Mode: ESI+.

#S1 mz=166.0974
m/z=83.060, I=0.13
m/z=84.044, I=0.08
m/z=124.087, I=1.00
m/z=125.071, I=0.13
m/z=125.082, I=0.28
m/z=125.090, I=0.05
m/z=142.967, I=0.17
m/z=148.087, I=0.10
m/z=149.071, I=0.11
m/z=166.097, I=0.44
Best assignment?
C8H12N3O+; most likely C8H11N3O as [M+H]+. No structure assigned. Elutes at 552 s.
Chance of each structure for C8H11N3O [M+H]+: N-(2,5-dimethylpyrimidin-4-yl)acetamide, CC(=O)Nc1nc(C)ncc1C (in silico): 9% | CC(=O)Nc1cnc(C)nc1C (in silico): 4% | CC(=O)Nc1nc(C)cnc1C (in silico): 4% | not listed: 83%
Annotated peaks: m/z 83.060 C4H7N2+ (loss of C4H5NO) | m/z 84.044 C4H6NO+ (loss of C4H6N2) | m/z 124.087 C6H10N3+ (loss of C2H2O) | m/z 125.071 C6H9N2O+ (loss of C2H3N) | m/z 148.087 C8H10N3+ (loss of H2O) | m/z 149.071 C8H9N2O+ (loss of NH3) | m/z 166.097 C8H12N3O+ (precursor)

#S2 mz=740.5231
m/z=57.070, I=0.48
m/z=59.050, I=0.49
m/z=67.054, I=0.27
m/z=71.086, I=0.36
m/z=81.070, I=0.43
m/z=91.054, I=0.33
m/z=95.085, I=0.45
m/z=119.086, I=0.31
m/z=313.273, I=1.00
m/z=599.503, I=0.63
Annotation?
Level 3: PE 36:4 | C41H74NO8P | [M+H]+. Elutes at 552 s.
Annotated peaks: m/z 57.070 C4H9+ | m/z 59.050 C3H7O+ | m/z 67.054 C5H7+ | m/z 71.086 C5H11+ | m/z 81.070 C6H9+ | m/z 91.054 C7H7+ | m/z 95.085 C7H11+ | m/z 119.086 C9H11+ | m/z 313.273 C19H37O3+ | m/z 599.503 C39H67O4+ (loss of C2H8NO4P)

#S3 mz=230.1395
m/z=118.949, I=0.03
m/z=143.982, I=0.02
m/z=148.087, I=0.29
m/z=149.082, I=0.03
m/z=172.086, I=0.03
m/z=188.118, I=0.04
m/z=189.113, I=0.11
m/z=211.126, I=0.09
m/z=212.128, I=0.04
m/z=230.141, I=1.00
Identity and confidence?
Composition C12H16N5+; not identified further. Elutes at 552 s.
Annotated peaks: m/z 148.087 C8H10N3+ (loss of C4H6N2) | m/z 149.082 C7H9N4+ (loss of C5H7N) | m/z 172.086 C10H10N3+ (loss of C2H6N2) | m/z 188.118 C11H14N3+ (loss of CH2N2) | m/z 189.113 C10H13N4+ (loss of C2H3N) | m/z 230.141 C12H16N5+ (precursor)

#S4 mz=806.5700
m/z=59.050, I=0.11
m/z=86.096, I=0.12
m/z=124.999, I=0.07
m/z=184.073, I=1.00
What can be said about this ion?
Fragments are those of a phosphatidylcholine. Mass fits PC 38:6, C46H80NO8P, as [M+H]+. Elutes at 553 s.
Annotated peaks: m/z 59.050 C3H7O+ | m/z 86.096 C5H12N+ | m/z 124.999 C2H6O4P+ | m/z 184.073 C5H15NO4P+

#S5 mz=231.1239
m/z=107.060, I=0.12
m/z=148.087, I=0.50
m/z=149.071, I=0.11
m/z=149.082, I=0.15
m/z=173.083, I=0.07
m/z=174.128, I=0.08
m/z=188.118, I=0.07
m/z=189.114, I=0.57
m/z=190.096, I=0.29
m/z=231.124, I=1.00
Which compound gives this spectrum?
Composition C12H15N4O+; not identified further. Elutes at 553 s.
Annotated peaks: m/z 107.060 C6H7N2+ (loss of C6H8N2O) | m/z 148.087 C8H10N3+ (loss of C4H5NO) | m/z 149.071 C8H9N2O+ (loss of C4H6N2) | m/z 149.082 C7H9N4+ (loss of C5H6O) | m/z 173.083 C11H11NO+• | m/z 188.118 C11H14N3+ (loss of HNCO) | m/z 189.114 C10H13N4+ (loss of C2H2O) | m/z 190.096 C10H12N3O+ (loss of C2H3N) | m/z 231.124 C12H15N4O+ (precursor)

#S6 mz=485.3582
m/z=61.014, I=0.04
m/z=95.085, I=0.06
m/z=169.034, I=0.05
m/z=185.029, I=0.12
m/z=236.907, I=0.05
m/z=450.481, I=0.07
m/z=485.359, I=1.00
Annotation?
Not annotated. Elutes at 554 s.

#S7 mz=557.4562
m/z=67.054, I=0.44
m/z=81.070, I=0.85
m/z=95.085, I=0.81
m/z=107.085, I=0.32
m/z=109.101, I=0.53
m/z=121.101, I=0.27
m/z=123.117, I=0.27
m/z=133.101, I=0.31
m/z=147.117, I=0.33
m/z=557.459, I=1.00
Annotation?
Composition C36H61O4+; not identified further. Likely class: Fatty Acyls. Elutes at 554 s.
Annotated peaks: m/z 67.054 C5H7+ | m/z 81.070 C6H9+ | m/z 95.085 C7H11+ | m/z 107.085 C8H11+ | m/z 109.101 C8H13+ | m/z 121.101 C9H13+ | m/z 123.117 C9H15+ | m/z 133.101 C10H13+ | m/z 147.117 C11H15+ | m/z 557.459 C36H61O4+ (precursor)

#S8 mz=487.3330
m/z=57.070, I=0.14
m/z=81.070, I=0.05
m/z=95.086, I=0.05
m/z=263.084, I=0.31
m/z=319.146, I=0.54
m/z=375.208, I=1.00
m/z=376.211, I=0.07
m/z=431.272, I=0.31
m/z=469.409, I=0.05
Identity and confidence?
C30H48O3P+; most likely C30H47O3P as [M+H]+. No structure assigned. Likely class: Benzene and substituted derivatives. Elutes at 558 s.
Chance of each structure for C30H47O3P [M+H]+: CCP(=O)(Oc1ccc(C(C)(C)C)cc1C(C)(C)C)Oc1ccc(C(C)(C)C)cc1C(C)(C)C (in silico): 8% | bis(2,4-ditert-butyl-6-methylphenyl) hydrogen phosphite, Cc1cc(C(C)(C)C)cc(C(C)(C)C)c1OP(O)Oc1c(C)cc(C(C)(C)C)cc1C(C)(C)C: 6% | bis(2,4-ditert-butylphenyl) ethyl phosphite, CCOP(Oc1ccc(C(C)(C)C)cc1C(C)(C)C)Oc1ccc(C(C)(C)C)cc1C(C)(C)C: 4% | bis(2,6-ditert-butyl-4-methylphenyl) hydrogen phosphite, Cc1cc(C(C)(C)C)c(OP(O)Oc2c(C(C)(C)C)cc(C)cc2C(C)(C)C)c(C(C)(C)C)c1: 4% | not listed: 78%
Annotated peaks: m/z 57.070 C4H9+ | m/z 81.070 C6H9+ | m/z 95.086 C7H11+ | m/z 263.084 C14H16O3P+ | m/z 319.146 C18H24O3P+ (loss of C12H24) | m/z 375.208 C22H32O3P+ (loss of C8H16) | m/z 431.272 C26H40O3P+ (loss of C4H8)

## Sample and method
Source: Mus musculus
MS platform: Q Exactive
Sample: treatment: sleep deprivation; extract: methanol-water (4:1); method: C18 reverse phase, positive mode, Q Exactive; strain: C57BL/6N; material: serum
Study: ONR Primary - plasma
Repository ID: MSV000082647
